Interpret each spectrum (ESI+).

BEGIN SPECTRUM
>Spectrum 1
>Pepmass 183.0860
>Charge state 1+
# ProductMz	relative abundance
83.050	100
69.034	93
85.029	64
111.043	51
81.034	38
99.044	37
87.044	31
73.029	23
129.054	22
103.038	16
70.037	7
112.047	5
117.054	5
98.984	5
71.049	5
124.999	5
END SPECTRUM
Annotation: C6H14O6, [M+H]+: Mannitol or an isomer (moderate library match). OCC(O)C(O)C(O)C(O)CO. Class: Organic oxygen compounds > Organooxygen compounds. Eluted at 0.3 min.
Peaks: 129.054 C6H9O3+ (3 H2O lost); 117.054 C5H9O3+ (CH6O3 lost); 111.043 C6H7O2+ (H8O4 lost); 99.044 C5H7O2+ (CH8O4 lost); 87.044 C4H7O2+ (C2H8O4 lost); 85.029 C4H5O2+ (C2H10O4 lost); 83.050 C5H7O+; 81.034 C5H5O+; 73.029 C3H5O2+; 71.049 C4H7O+; 69.034 C4H5O+

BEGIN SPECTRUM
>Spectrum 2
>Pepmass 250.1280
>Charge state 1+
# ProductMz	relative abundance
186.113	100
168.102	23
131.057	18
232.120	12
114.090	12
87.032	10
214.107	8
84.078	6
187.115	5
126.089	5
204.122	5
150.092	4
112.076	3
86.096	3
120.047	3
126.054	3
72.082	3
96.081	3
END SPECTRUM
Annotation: C10H20NO6+; most likely C10H19NO6 as [M+H]+. No structure assigned. Class: Carboxylic acids and derivatives. Confidence 0.98. Eluted at 0.4 min.
Peaks: 214.107 C10H16NO4+ (2 H2O lost); 204.122 C9H18NO4+ (CH2O2 lost); 186.113 C9H16NO3+ (CH2O2 + H2O lost); 168.102 C9H14NO2+ (CH6O4 lost)
Chance of each structure for C10H19NO6 [M+H]+: CC(C)C(NCC(=O)C(O)C(O)CO)C(=O)O, p=30%; O=C(O)CCCCNCC1(O)OCC(O)C1O, p=8%; not listed, p=62%

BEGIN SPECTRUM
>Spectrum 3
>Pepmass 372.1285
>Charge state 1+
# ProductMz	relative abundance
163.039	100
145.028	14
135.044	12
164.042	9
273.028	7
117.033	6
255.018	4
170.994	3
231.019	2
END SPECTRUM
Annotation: C16H22NO9+; most likely C16H18O9 as [M+NH4]+. No structure assigned. Class: Cinnamic acids and derivatives. Confidence 0.99. Eluted at 2.3 min.
Peaks: 163.039 C9H7O3+; 145.028 C9H5O2+; 135.044 C8H7O2+; 117.033 C8H5O+
Chance of each structure for C16H18O9 [M+NH4]+: Chlorogenic Acid, O=C(C=Cc1ccc(O)c(O)c1)OC1CC(O)(C(=O)O)CC(O)C1O, p=10%; not listed, p=90%

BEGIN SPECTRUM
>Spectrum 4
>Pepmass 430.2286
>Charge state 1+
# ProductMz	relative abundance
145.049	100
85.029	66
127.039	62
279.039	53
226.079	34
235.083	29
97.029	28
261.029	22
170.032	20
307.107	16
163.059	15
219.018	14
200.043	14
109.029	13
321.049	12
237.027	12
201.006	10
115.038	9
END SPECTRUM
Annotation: The ion is C17H36NO11+. Confidence 0.99. Eluted at 2.8 min.
Peaks: 235.083 C12H13NO4+•; 163.059 C6H11O5+; 145.049 C6H9O4+; 127.039 C6H7O3+; 115.038 C5H7O3+; 109.029 C6H5O2+; 97.029 C5H5O2+; 85.029 C4H5O2+

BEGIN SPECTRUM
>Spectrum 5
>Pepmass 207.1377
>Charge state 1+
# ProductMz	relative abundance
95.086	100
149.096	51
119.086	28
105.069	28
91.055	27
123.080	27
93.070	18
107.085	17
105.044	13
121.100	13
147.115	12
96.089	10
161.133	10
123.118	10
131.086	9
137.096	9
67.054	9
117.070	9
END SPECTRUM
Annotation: The ion is C13H19O2+. Confidence 1.00. Eluted at 3.2 min.
Peaks: 149.096 C10H13O+ (C3H6O lost); 137.096 C9H13O+ (C4H6O lost); 131.086 C10H11+ (C3H8O2 lost); 123.080 C8H11O+ (C5H8O lost); 119.086 C9H11+ (C4H8O2 lost); 117.070 C9H9+ (C4H10O2 lost); 107.085 C8H11+; 105.069 C8H9+; 95.086 C7H11+; 93.070 C7H9+; 91.055 C7H7+; 67.054 C5H7+

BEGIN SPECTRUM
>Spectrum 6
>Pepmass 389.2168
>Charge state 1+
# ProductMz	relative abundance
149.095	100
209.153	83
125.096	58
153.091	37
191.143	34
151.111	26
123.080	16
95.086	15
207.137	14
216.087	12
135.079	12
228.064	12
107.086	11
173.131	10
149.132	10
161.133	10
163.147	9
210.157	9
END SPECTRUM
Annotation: C19H33O8+; most likely C19H32O8 as [M+H]+. No structure assigned. Class: Fatty Acyls. Confidence 0.97. Eluted at 3.3 min.
Peaks: 209.153 C13H21O2+; 207.137 C13H19O2+; 191.143 C13H19O+; 173.131 C13H17+; 163.147 C12H19+; 153.091 C9H13O2+; 151.111 C10H15O+; 149.132 C11H17+; 149.095 C10H13O+; 135.079 C9H11O+; 125.096 C8H13O+; 123.080 C8H11O+; 107.086 C8H11+; 95.086 C7H11+

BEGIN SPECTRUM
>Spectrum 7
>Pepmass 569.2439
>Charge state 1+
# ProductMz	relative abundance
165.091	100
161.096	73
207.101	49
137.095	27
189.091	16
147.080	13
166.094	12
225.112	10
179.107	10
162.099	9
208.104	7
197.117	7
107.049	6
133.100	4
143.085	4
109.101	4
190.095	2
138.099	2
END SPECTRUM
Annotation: The ion is C24H41O15+. Confidence 0.93. Eluted at 3.4 min.
Peaks: 225.112 C12H17O4+; 207.101 C12H15O3+; 197.117 C11H17O3+; 189.091 C12H13O2+; 179.107 C11H15O2+; 165.091 C10H13O2+; 161.096 C11H13O+; 147.080 C10H11O+; 137.095 C9H13O+; 133.100 C10H13+; 107.049 C7H7O+

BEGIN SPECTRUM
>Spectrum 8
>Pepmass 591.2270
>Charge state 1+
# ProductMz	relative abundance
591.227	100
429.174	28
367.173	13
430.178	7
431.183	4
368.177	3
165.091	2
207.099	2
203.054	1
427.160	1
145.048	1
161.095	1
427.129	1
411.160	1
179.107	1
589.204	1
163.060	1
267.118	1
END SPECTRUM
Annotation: C24H40NaO15+; most likely C24H40O15 as [M+Na]+. No structure assigned. Confidence 0.91. Eluted at 3.4 min.
Peaks: 591.227 C24H40NaO15+ (precursor); 207.099 C10H16NaO3+; 203.054 C8H11O6+; 165.091 C10H13O2+; 161.095 C11H13O+; 145.048 C6H9O4+

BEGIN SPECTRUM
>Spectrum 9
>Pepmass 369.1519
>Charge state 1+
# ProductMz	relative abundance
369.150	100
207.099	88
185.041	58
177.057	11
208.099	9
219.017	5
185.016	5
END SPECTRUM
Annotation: C16H26NaO8+; most likely C16H26O8 as [M+Na]+. No structure assigned. Confidence 0.98. Eluted at 3.6 min.
Peaks: 369.150 C16H26NaO8+ (precursor); 207.099 C10H16NaO3+; 185.041 C6H10NaO5+

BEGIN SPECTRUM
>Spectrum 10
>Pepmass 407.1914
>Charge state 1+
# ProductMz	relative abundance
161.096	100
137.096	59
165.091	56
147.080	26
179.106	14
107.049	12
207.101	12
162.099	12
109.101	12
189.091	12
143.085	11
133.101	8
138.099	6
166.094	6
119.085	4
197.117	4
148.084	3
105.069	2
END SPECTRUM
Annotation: C18H31O10+; most likely C18H30O10 as [M+H]+. No structure assigned. Confidence 0.92. Eluted at 3.6 min.
Peaks: 207.101 C12H15O3+; 189.091 C12H13O2+; 179.106 C11H15O2+; 165.091 C10H13O2+; 161.096 C11H13O+; 147.080 C10H11O+; 143.085 C11H11+; 137.096 C9H13O+; 133.101 C10H13+; 119.085 C9H11+; 109.101 C8H13+; 107.049 C7H7O+
Chance of each structure for C18H30O10 [M+H]+: CC(=CC=CCC(C)C(O)CC(=O)O)C(=O)OCC(O)C(O)C(O)C(O)CO, p=48%; not listed, p=52%

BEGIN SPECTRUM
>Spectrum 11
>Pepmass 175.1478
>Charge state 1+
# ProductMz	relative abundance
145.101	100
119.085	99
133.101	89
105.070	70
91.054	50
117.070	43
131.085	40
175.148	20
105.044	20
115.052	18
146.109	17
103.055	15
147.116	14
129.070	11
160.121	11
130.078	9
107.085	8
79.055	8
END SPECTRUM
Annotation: The ion is C13H19+. Confidence 0.99. Eluted at 3.7 min.
Peaks: 175.148 C13H19+ (precursor); 147.116 C11H15+ (C2H4 lost); 146.109 C11H14+•; 145.101 C11H13+ (C2H6 lost); 133.101 C10H13+ (C3H6 lost); 131.085 C10H11+ (C3H8 lost); 119.085 C9H11+ (C4H8 lost); 117.070 C9H9+ (C4H10 lost); 107.085 C8H11+ (C5H8 lost); 105.070 C8H9+ (C5H10 lost); 103.055 C8H7+ (C5H12 lost); 91.054 C7H7+ (C6H12 lost)

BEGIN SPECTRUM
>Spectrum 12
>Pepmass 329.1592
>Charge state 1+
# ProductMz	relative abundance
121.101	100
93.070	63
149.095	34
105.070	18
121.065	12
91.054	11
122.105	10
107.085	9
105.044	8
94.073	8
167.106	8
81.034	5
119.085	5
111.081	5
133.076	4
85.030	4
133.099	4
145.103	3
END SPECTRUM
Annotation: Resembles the [M+H]+ spectrum of [(2S,3R,4S,5S,6R)-3,4,5-trihydroxy-6-(hydroxymethyl)oxan-2-yl] (2E,6E)-8-hydroxy-2,6-dimethylocta-2,6-dienoate (CC(=CCO)CCC=C(C)C(=O)OC1OC(CO)C(O)C(O)C1O, m/z 347.1700); the precursor differs by -H2O. That gives C16H25O7+. Likely change: water lost: an anhydro form, or an in-source dehydration ion of the same compound. The link is tentative. Eluted at 3.7 min.
Peaks: 167.106 C10H15O2+; 149.095 C10H13O+; 121.101 C9H13+; 119.085 C9H11+; 107.085 C8H11+; 105.070 C8H9+; 93.070 C7H9+; 91.054 C7H7+; 81.034 C5H5O+

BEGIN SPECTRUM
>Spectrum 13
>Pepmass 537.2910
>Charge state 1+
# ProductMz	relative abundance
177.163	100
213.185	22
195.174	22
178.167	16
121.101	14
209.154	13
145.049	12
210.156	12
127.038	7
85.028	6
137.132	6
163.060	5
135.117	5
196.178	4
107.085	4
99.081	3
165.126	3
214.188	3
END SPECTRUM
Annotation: The ion is C25H45O12+. Confidence 0.99. Eluted at 3.7 min.
Peaks: 213.185 C13H25O2+; 209.154 C13H21O2+; 195.174 C13H23O+; 177.163 C13H21+; 163.060 C6H11O5+; 145.049 C6H9O4+; 137.132 C10H17+; 135.117 C10H15+; 127.038 C6H7O3+; 121.101 C9H13+; 85.028 C4H5O2+

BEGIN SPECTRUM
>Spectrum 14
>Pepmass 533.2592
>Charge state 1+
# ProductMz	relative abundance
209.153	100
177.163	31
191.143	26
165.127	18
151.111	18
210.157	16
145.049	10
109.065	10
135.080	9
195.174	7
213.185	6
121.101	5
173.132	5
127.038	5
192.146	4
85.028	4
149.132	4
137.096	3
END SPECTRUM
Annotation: The ion is C25H41O12+. Class: Fatty Acyls. Confidence 0.99. Eluted at 3.7 min.
Peaks: 213.185 C13H25O2+; 209.153 C13H21O2+; 195.174 C13H23O+; 191.143 C13H19O+; 177.163 C13H21+; 173.132 C13H17+; 165.127 C11H17O+; 151.111 C10H15O+; 145.049 C6H9O4+; 135.080 C9H11O+; 127.038 C6H7O3+; 121.101 C9H13+; 109.065 C7H9O+

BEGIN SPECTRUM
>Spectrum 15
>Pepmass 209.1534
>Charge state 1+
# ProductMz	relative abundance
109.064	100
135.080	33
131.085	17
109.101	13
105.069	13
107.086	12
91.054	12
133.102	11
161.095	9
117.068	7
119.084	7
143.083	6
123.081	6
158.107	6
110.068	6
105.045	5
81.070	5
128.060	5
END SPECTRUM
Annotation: The ion is C13H21O2+. May be an in-source fragment. Confidence 1.00. May be an in-source fragment of scan 14. Eluted at 3.7 min.
Peaks: 161.095 C11H13O+ (C2H8O lost); 135.080 C9H11O+ (C4H10O lost); 133.102 C10H13+ (C3H8O2 lost); 131.085 C10H11+ (C3H10O2 lost); 123.081 C8H11O+ (C5H10O lost); 109.101 C8H13+; 109.064 C7H9O+; 105.069 C8H9+; 91.054 C7H7+; 81.070 C6H9+

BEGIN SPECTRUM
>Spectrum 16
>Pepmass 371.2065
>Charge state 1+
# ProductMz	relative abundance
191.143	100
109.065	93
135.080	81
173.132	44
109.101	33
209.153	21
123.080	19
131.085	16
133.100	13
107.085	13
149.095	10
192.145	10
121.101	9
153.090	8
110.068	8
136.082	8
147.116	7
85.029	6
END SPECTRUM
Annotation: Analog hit: 2-Cyclohexen-1-one, 3-[3-(beta-D-glucopyranosyloxy)butyl]-2,4,4-trimethyl- | CC(CC=C1C(C)C(=O)CCC1(C)C)OC1OC(CO)C(O)C(O)C1O | [M+H]+ | delta -2.0157 | -H2. That gives C19H30O7 ([M+H]+). The formula is firmer than the structure. Eluted at 3.7 min.
Peaks: 209.153 C13H21O2+; 191.143 C13H19O+; 173.132 C13H17+; 149.095 C10H13O+; 147.116 C11H15+; 135.080 C9H11O+; 131.085 C10H11+; 123.080 C8H11O+; 121.101 C9H13+; 109.101 C8H13+; 109.065 C7H9O+; 107.085 C8H11+; 85.029 C4H5O2+

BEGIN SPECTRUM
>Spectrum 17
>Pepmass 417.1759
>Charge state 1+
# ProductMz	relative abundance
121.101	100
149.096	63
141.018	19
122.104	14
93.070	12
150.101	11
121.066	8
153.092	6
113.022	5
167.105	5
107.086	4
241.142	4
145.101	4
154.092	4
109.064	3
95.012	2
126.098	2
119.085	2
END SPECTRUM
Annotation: The ion is C19H29O10+. Confidence 1.00. Eluted at 3.7 min.
Peaks: 241.142 C13H21O4+; 167.105 C10H15O2+; 149.096 C10H13O+; 141.018 C6H5O4+; 121.101 C9H13+; 93.070 C7H9+

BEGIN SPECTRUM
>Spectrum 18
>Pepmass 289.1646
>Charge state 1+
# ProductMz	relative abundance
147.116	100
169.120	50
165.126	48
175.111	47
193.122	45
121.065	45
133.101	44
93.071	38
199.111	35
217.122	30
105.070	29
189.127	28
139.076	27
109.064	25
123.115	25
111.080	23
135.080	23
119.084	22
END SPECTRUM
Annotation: C14H25O6+; most likely C14H24O6 as [M+H]+. No structure assigned. Confidence 0.99. Eluted at 3.8 min.
Peaks: 217.122 C14H17O2+ (H8O4 lost); 199.111 C14H15O+ (H10O5 lost); 193.122 C12H17O2+ (C2H8O4 lost); 189.127 C13H17O+; 175.111 C12H15O+; 165.126 C11H17O+; 147.116 C11H15+; 135.080 C9H11O+; 133.101 C10H13+; 121.065 C8H9O+; 119.084 C9H11+; 111.080 C7H11O+; 109.064 C7H9O+; 105.070 C8H9+; 93.071 C7H9+
Chance of each structure for C14H24O6 [M+H]+: 3,10-dihydroxy-4,9-dimethyldodec-6-enedioic acid, CC(CC=CCC(C)C(O)CC(=O)O)C(O)CC(=O)O, p=48%; not listed, p=52%

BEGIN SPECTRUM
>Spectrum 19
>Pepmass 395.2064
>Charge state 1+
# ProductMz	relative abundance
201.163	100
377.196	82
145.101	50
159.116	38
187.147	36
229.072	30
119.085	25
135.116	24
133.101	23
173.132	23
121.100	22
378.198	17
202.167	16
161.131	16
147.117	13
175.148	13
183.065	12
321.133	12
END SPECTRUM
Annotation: Tentative composition C21H31O7+. Confidence 0.86. Eluted at 3.9 min.
Peaks: 377.196 C21H29O6+ (H2O lost); 321.133 C17H21O6+ (C4H10O lost); 201.163 C15H21+; 187.147 C14H19+; 183.065 C9H11O4+; 175.148 C13H19+; 173.132 C13H17+; 161.131 C12H17+; 159.116 C12H15+; 147.117 C11H15+; 145.101 C11H13+; 135.116 C10H15+; 133.101 C10H13+; 121.100 C9H13+; 119.085 C9H11+

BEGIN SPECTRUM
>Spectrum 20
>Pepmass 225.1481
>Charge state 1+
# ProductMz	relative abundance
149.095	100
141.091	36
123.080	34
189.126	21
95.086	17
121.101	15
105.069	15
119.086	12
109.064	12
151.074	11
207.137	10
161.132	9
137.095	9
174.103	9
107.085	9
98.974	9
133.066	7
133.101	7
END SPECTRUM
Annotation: C13H21O3+; most likely C13H20O3 as [M+H]+. No structure assigned. Confidence 0.96. Eluted at 4.0 min.
Peaks: 207.137 C13H19O2+ (H2O lost); 189.126 C13H17O+ (2 H2O lost); 161.132 C12H17+ (CH2O2 + H2O lost); 151.074 C9H11O2+ (C4H10O lost); 149.095 C10H13O+ (C3H8O2 lost); 141.091 C8H13O2+ (C5H8O lost); 133.101 C10H13+ (C3H8O3 lost); 123.080 C8H11O+; 121.101 C9H13+; 119.086 C9H11+; 109.064 C7H9O+; 107.085 C8H11+; 105.069 C8H9+; 95.086 C7H11+

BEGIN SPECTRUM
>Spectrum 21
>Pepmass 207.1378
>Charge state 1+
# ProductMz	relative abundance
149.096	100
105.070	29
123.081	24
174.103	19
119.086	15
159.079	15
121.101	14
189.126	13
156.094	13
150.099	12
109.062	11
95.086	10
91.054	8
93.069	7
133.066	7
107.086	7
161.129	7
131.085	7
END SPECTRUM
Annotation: The ion is C13H19O2+. Confidence 1.00. Eluted at 4.0 min.
Peaks: 189.126 C13H17O+ (H2O lost); 174.103 C12H14O+•; 159.079 C11H11O+ (C2H8O lost); 149.096 C10H13O+ (C3H6O lost); 131.085 C10H11+ (C3H8O2 lost); 121.101 C9H13+ (C4H6O2 lost); 107.086 C8H11+; 105.070 C8H9+; 95.086 C7H11+; 93.069 C7H9+; 91.054 C7H7+

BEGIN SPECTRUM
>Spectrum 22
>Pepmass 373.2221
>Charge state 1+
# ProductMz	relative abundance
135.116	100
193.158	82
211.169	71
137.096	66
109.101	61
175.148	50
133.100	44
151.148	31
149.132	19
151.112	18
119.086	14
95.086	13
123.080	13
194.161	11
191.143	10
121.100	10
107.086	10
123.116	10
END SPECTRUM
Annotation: Level 2: C19H32O7 | [M+H]+ | CC1=C(CCC(C)OC2OC(CO)C(O)C(O)C2O)C(C)(C)CC(=O)C1 Isomers are not excluded. Eluted at 4.1 min.
Peaks: 211.169 C13H23O2+; 193.158 C13H21O+; 175.148 C13H19+; 151.148 C11H19+; 151.112 C10H15O+; 149.132 C11H17+; 137.096 C9H13O+; 135.116 C10H15+; 133.100 C10H13+; 123.116 C9H15+; 123.080 C8H11O+; 121.100 C9H13+; 119.086 C9H11+; 109.101 C8H13+; 107.086 C8H11+; 95.086 C7H11+

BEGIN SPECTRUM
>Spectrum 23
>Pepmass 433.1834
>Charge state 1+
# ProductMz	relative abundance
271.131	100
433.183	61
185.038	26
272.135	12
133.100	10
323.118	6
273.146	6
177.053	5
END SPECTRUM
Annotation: The ion is C21H30NaO8+. Confidence 0.98. Eluted at 4.4 min.
Peaks: 433.183 C21H30NaO8+ (precursor); 273.146 C15H22NaO3+; 271.131 C15H20NaO3+

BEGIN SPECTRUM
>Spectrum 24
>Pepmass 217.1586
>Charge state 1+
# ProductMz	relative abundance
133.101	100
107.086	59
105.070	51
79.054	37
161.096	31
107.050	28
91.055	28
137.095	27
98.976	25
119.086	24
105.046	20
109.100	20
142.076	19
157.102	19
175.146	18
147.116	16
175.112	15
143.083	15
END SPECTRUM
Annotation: The ion is C15H21O+. Confidence 1.00. Eluted at 4.4 min.
Peaks: 175.112 C12H15O+ (C3H6 lost); 161.096 C11H13O+ (C4H8 lost); 157.102 C12H13+ (C3H8O lost); 147.116 C11H15+ (C4H6O lost); 137.095 C9H13O+ (C6H8 lost); 133.101 C10H13+ (C5H8O lost); 119.086 C9H11+ (C6H10O lost); 109.100 C8H13+; 107.086 C8H11+; 105.070 C8H9+; 91.055 C7H7+; 79.054 C6H7+

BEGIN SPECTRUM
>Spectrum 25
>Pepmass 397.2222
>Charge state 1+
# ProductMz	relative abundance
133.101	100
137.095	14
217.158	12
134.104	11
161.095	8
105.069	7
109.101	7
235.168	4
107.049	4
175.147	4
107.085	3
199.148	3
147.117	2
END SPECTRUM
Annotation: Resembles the [M+H-H2O]+ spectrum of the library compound (CC(=O)CCC1=C(C)C(OC2OC(CO)C(O)C(O)C2O)C(O)CC1(C)C, m/z 371.2064); the precursor differs by +C2H2. That gives C21H33O7+. The formula is firmer than the structure. Eluted at 4.4 min.
Peaks: 235.168 C15H23O2+; 217.158 C15H21O+; 199.148 C15H19+; 175.147 C13H19+; 161.095 C11H13O+; 147.117 C11H15+; 137.095 C9H13O+; 133.101 C10H13+; 109.101 C8H13+; 107.085 C8H11+; 107.049 C7H7O+; 105.069 C8H9+

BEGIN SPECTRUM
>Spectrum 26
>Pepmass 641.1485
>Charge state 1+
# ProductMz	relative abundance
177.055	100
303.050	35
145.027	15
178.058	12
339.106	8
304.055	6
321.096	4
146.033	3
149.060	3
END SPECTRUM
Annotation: The ion is C31H29O15+. Class: Flavonoids. Confidence 0.99. Eluted at 4.5 min.
Peaks: 339.106 C16H19O8+; 303.050 C15H11O7+; 177.055 C10H9O3+

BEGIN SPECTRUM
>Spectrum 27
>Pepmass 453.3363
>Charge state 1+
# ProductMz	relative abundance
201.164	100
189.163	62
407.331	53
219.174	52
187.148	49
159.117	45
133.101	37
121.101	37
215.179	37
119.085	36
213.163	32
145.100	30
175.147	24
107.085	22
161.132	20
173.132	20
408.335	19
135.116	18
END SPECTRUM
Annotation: The ion is C30H45O3+. Class: Prenol lipids. Confidence 1.00. Eluted at 6.1 min.
Peaks: 407.331 C29H43O+ (CH2O2 lost); 219.174 C15H23O+; 215.179 C16H23+; 213.163 C16H21+; 201.164 C15H21+; 189.163 C14H21+; 187.148 C14H19+; 175.147 C13H19+; 173.132 C13H17+; 161.132 C12H17+; 159.117 C12H15+; 145.100 C11H13+; 135.116 C10H15+; 133.101 C10H13+; 121.101 C9H13+; 119.085 C9H11+; 107.085 C8H11+

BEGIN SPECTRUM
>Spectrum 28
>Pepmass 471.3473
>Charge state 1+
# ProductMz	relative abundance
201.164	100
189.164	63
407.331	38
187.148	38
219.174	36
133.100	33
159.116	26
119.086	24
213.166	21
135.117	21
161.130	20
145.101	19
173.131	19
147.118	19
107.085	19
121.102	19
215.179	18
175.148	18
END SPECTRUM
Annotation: The ion is C30H47O4+. Class: Prenol lipids. Confidence 1.00. Eluted at 6.4 min.
Peaks: 407.331 C29H43O+ (CH2O2 + H2O lost); 219.174 C15H23O+; 215.179 C16H23+; 201.164 C15H21+; 189.164 C14H21+; 187.148 C14H19+; 175.148 C13H19+; 159.116 C12H15+; 145.101 C11H13+; 135.117 C10H15+; 133.100 C10H13+; 121.102 C9H13+; 119.086 C9H11+; 107.085 C8H11+

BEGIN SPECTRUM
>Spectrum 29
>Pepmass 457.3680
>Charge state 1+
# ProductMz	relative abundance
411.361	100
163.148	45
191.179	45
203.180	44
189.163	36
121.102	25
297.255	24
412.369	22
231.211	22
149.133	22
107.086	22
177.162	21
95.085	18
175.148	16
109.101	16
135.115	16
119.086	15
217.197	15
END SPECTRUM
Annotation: C30H49O3+; most likely C30H48O3 as [M+H]+. No structure assigned. Class: Prenol lipids. Confidence 0.94. Eluted at 8.4 min.
Peaks: 412.369 C29H48O+•; 411.361 C29H47O+ (CH2O2 lost); 297.255 C22H33+; 203.180 C15H23+; 191.179 C14H23+; 189.163 C14H21+; 175.148 C13H19+; 163.148 C12H19+; 149.133 C11H17+; 121.102 C9H13+; 119.086 C9H11+; 109.101 C8H13+; 107.086 C8H11+; 95.085 C7H11+
Chance of each structure for C30H48O3 [M+H]+: Oleanolic acid, CC1(C)CCC2(C(=O)O)CCC3(C)C(=CCC4C5(C)CCC(O)C(C)(C)C5CCC43C)C2C1, p=30%; Ursolic acid, CC1CCC2(C(=O)O)CCC3(C)C(=CCC4C5(C)CCC(O)C(C)(C)C5CCC43C)C2C1C, p=15%; CC(C)=C1CCC2(C(=O)O)CCC3(C)C(CCC4C5(C)CCC(O)C(C)(C)C5CCC43C)C12, p=8%; 28-oxoallobetulin, CC1(C)CCC23CCC4(C)C(CCC5C6(C)CCC(O)C(C)(C)C6CCC54C)C2C1OC3=O, p=4%; Maprounic acid, CC1(C)CCC2(C(=O)O)CC=C3C(C)(CCC4C3(C)CCC3C(C)(C)C(O)CCC43C)C2C1, p=3%; not listed, p=40%

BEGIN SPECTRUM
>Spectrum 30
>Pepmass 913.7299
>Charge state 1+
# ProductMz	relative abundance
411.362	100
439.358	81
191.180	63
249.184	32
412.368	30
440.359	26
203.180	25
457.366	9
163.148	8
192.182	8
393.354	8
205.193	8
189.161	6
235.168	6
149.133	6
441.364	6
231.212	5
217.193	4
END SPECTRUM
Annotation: The ion is C60H97O6+. Confidence 0.96. Eluted at 8.4 min.
Peaks: 457.366 C30H49O3+; 439.358 C30H47O2+; 411.362 C29H47O+; 249.184 C16H25O2+; 235.168 C15H23O2+; 203.180 C15H23+; 191.180 C14H23+; 163.148 C12H19+; 149.133 C11H17+

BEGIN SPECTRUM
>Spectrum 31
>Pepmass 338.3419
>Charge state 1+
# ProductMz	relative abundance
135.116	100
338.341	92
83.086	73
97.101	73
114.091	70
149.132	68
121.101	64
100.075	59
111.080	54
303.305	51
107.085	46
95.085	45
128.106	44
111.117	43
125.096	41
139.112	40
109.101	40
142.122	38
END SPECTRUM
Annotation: The ion is C22H44NO+. Class: Fatty Acyls. Confidence 1.00. Eluted at 9.7 min.
Peaks: 338.341 C22H44NO+ (precursor); 303.305 C22H39+ (H2O + NH3 lost); 149.132 C11H17+; 142.122 C8H16NO+; 139.112 C9H15O+; 135.116 C10H15+; 128.106 C7H14NO+; 125.096 C8H13O+; 121.101 C9H13+; 114.091 C6H12NO+; 111.117 C8H15+; 111.080 C7H11O+; 109.101 C8H13+; 107.085 C8H11+; 100.075 C5H10NO+; 97.101 C7H13+; 95.085 C7H11+; 83.086 C6H11+

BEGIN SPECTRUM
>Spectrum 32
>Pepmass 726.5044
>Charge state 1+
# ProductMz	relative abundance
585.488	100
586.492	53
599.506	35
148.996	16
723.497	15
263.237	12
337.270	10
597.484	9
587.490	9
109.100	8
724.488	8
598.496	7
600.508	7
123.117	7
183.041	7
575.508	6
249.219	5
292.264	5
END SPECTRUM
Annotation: [M+H]+ of PE 35:4, C40H72NO8P (rule-based lipid annotation). Eluted at 10.3 min.
Peaks: 598.496 C35H69NO4P+; 586.492 C34H69NO4P+; 585.488 C38H65O4+; 292.264 C19H34NO+; 263.237 C18H31O+; 183.041 C5H12O5P+; 123.117 C9H15+; 109.100 C8H13+

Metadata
Source given for the study: food metagenome
Instrument: maXis
Study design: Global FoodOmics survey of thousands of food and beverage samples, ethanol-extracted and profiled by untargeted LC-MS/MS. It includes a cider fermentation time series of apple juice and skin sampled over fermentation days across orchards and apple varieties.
Material: food
Method: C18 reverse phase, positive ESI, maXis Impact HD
Extract: ethanol-water
Study: GFOP - Food - Plate1-26;28
